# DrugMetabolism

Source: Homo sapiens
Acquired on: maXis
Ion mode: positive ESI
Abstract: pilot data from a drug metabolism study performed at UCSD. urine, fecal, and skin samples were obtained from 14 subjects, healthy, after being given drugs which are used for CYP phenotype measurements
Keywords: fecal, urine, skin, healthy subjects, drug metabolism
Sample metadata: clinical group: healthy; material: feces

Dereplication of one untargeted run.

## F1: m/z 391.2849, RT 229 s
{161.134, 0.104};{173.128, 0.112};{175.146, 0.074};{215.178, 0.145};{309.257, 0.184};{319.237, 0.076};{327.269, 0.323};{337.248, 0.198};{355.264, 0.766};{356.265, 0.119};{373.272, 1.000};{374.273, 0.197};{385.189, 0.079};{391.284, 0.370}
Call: C24H39O4+; most likely C24H38O4 as [M+H]+. No structure assigned. (p = 0.80).
Peaks: 391.284 precursor; 373.272 C24H37O3+ (H2O lost); 355.264 C24H35O2+ (2 H2O lost); 337.248 C24H33O+ (3 H2O lost); 327.269 C23H35O+ (CH2O2 + H2O lost); 319.237 C24H31+ (H8O4 lost); 309.257 C23H33+ (CH6O4 lost); 215.178 C16H23+ (C8H16O4 lost); 175.146 C13H19+

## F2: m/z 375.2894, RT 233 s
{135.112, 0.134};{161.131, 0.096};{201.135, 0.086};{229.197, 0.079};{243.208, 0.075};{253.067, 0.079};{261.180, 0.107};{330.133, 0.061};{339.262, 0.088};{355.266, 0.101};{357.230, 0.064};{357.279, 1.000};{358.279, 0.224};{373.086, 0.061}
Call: Ion formula C24H39O3+; adduct and structure open. Likely class: Steroids and steroid derivatives. (p = 0.99).
Peaks: 357.279 C24H37O2+ (H2O lost); 243.208 C18H27+ (C6H12O3 lost); 161.131 C12H17+

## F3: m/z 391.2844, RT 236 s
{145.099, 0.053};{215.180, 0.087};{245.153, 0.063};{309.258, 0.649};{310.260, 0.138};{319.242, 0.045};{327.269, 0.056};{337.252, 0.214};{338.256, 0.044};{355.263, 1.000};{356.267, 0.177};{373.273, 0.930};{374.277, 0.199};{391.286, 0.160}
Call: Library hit: 12-Ketolithocholic acid; C24H38O4; [M+H]+; CC(CCC(=O)O)C1CCC2C3CCC4CC(O)CCC4(C)C3CC(=O)C12C.
Peaks: 391.286 precursor; 373.273 C24H37O3+ (H2O lost); 355.263 C24H35O2+ (2 H2O lost); 337.252 C24H33O+ (3 H2O lost); 327.269 C23H35O+ (CH2O2 + H2O lost); 319.242 C24H31+ (H8O4 lost); 309.258 C23H33+ (CH6O4 lost); 245.153 C16H21O2+ (C8H18O2 lost); 215.180 C16H23+ (C8H16O4 lost); 145.099 C11H13+

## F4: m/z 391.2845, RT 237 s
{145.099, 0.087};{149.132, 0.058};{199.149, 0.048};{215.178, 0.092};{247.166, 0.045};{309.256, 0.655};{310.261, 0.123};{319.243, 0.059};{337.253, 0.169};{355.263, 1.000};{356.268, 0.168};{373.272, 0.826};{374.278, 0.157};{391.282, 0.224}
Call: [M+H]+ of 12-Ketolithocholic acid (C24H38O4); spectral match. CC(CCC(=O)O)C1CCC2C3CCC4CC(O)CCC4(C)C3CC(=O)C12C.
Peaks: 391.282 precursor; 373.272 C24H37O3+ (H2O lost); 355.263 C24H35O2+ (2 H2O lost); 337.253 C24H33O+ (3 H2O lost); 319.243 C24H31+ (H8O4 lost); 309.256 C23H33+ (CH6O4 lost); 247.166 C16H23O2+ (C8H16O2 lost); 215.178 C16H23+ (C8H16O4 lost); 199.149 C15H19+ (C9H20O4 lost); 149.132 C11H17+; 145.099 C11H13+

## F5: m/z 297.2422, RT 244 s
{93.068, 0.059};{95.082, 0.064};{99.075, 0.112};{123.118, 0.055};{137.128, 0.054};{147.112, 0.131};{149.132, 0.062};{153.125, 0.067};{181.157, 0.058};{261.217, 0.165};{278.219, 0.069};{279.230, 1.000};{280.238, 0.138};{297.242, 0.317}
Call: C18H33O3+; most likely C18H32O3 as [M+H]+. No structure assigned. Likely class: Fatty Acyls. (p = 0.89).
Peaks: 297.242 precursor; 279.230 C18H31O2+ (H2O lost); 261.217 C18H29O+ (2 H2O lost); 181.157 C12H21O+ (C6H12O2 lost); 149.132 C11H17+ (C7H16O3 lost); 93.068 C7H9+

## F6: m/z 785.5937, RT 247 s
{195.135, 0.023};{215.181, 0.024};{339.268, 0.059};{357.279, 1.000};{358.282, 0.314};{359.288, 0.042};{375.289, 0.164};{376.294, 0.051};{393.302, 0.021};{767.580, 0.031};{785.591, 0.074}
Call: Ion formula C48H81O8+; adduct and structure open. Likely class: Steroids and steroid derivatives. (p = 1.00).
Peaks: 785.591 precursor; 375.289 C24H39O3+; 357.279 C24H37O2+; 339.268 C24H35O+
Ranked candidates for C24H40O4 [2M+H]+: ChenoDeoxyCholic acid, CC(CCC(=O)O)C1CCC2C3C(O)CC4CC(O)CCC4(C)C3CCC12C (0.30); Hyodeoxycholic acid, CC(CCC(=O)O)C1CCC2C3CC(O)C4CC(O)CCC4(C)C3CCC12C (0.06); something else (0.64)

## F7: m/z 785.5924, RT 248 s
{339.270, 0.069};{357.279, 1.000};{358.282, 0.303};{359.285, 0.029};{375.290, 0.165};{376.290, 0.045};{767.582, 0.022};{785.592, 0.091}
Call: Ion formula C48H81O8+; adduct and structure open. Likely class: Steroids and steroid derivatives. (p = 1.00).
Peaks: 785.592 precursor; 375.290 C24H39O3+; 357.279 C24H37O2+; 339.270 C24H35O+
Ranked candidates for C24H40O4 [2M+H]+: ChenoDeoxyCholic acid, CC(CCC(=O)O)C1CCC2C3C(O)CC4CC(O)CCC4(C)C3CCC12C (0.30); Hyodeoxycholic acid, CC(CCC(=O)O)C1CCC2C3CC(O)C4CC(O)CCC4(C)C3CCC12C (0.06); something else (0.64)

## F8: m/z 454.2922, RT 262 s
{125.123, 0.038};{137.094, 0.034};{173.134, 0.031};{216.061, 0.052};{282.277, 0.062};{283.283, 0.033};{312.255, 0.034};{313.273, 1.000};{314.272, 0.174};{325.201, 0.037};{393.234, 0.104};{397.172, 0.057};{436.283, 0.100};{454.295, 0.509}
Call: Fragments are those of a lysophosphatidylethanolamine. Mass fits LPE 16:0, C21H44NO7P, as [M+H]+.
Peaks: 454.295 precursor; 436.283 C21H43NO6P+ (H2O lost); 393.234 C19H38O6P+ (C2H7NO lost); 313.273 C19H37O3+ (C2H8NO4P lost); 282.277 C18H36NO+ (C3H9O6P lost); 216.061 C5H15NO6P+

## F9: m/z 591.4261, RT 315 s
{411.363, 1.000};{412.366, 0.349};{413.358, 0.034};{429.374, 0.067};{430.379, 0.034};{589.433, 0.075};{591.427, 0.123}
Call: C35H59O7+; most likely C35H58O7 as [M+H]+. No structure assigned. (p = 0.95).
Peaks: 591.427 precursor; 429.374 C29H49O2+ (C6H10O5 lost); 411.363 C29H47O+ (C6H12O6 lost)
Ranked candidates for C35H58O7 [M+H]+: CCC(CCC(C)C1CCC2C3C(=O)C=C4CC(OC5OC(CO)C(O)C(O)C5O)CCC4(C)C3CCC12C)C(C)C (0.47); something else (0.53)

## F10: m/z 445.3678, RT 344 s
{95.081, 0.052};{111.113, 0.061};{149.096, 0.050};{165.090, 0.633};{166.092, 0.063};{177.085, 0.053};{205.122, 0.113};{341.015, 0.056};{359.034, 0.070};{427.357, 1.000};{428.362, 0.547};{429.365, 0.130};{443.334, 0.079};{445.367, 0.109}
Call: Ion formula C29H49O3+; adduct and structure open. Likely class: Prenol lipids. (p = 1.00).
Peaks: 445.367 precursor; 427.357 C29H47O2+ (H2O lost); 205.122 C13H17O2+; 165.090 C10H13O2+; 149.096 C10H13O+

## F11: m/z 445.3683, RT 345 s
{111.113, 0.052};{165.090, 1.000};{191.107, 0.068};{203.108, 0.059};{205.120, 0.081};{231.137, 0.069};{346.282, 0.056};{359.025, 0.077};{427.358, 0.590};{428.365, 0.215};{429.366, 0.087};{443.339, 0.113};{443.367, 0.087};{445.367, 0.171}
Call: Ion formula C29H49O3+; adduct and structure open. (p = 1.00).
Peaks: 445.367 precursor; 427.358 C29H47O2+ (H2O lost); 231.137 C15H19O2+; 205.120 C13H17O2+; 191.107 C12H15O2+; 165.090 C10H13O2+

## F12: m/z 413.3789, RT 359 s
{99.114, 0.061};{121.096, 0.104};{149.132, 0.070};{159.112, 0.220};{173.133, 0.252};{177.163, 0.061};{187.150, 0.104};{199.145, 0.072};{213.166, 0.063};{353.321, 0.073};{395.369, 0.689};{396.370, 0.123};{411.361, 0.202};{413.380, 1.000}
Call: Ion formula C29H49O+; adduct and structure open. (p = 0.91).
Peaks: 413.380 precursor; 395.369 C29H47+ (H2O lost); 353.321 C26H41+ (C3H8O lost); 177.163 C13H21+; 173.133 C13H17+; 149.132 C11H17+
Ranked candidates for C29H48O [M+H]+: CC(C)CCCC(C)C1CCC2C3=CC=C4CCC(O)CCC4(C)C(CCC21C)C3 (0.08); CC(C)C(C)CCC(C)C1CCC2(C)C3CCC45CC(O)CCC4(C5)C3=CCC12C (0.05); CC(C)CCCC(C)C1CCC2(C)C3=CCC4C(C)C(O)CCC4(C)C3=CCC12C (0.05); CC(C)C(C)CCC(C)C1CCC2C3=CC=C4C(C)C(O)CCC4(C)C3CCC21C (0.05); something else (0.77)

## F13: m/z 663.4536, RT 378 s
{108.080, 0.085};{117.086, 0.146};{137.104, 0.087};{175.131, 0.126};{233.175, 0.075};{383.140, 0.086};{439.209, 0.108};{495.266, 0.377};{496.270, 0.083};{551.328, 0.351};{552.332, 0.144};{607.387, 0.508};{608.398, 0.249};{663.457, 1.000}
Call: [M+H]+ of C42H63O4P. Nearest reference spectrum Tris(2,4-di-tert-butylphenyl)phosphate, CC(C)(C)c1ccc(OP(=O)(Oc2ccc(C(C)(C)C)cc2C(C)(C)C)Oc2ccc(C(C)(C)C)cc2C(C)(C)C)c(C(C)(C)C)c1; the fit is partial, so an isomer is as likely. Belongs to Organic acids and derivatives > Organic phosphoric acids and derivatives.
Peaks: 663.457 precursor; 607.387 C38H56O4P+ (C4H8 lost); 551.328 C34H48O4P+ (C8H16 lost); 495.266 C30H40O4P+ (C12H24 lost); 383.140 C22H24O4P+
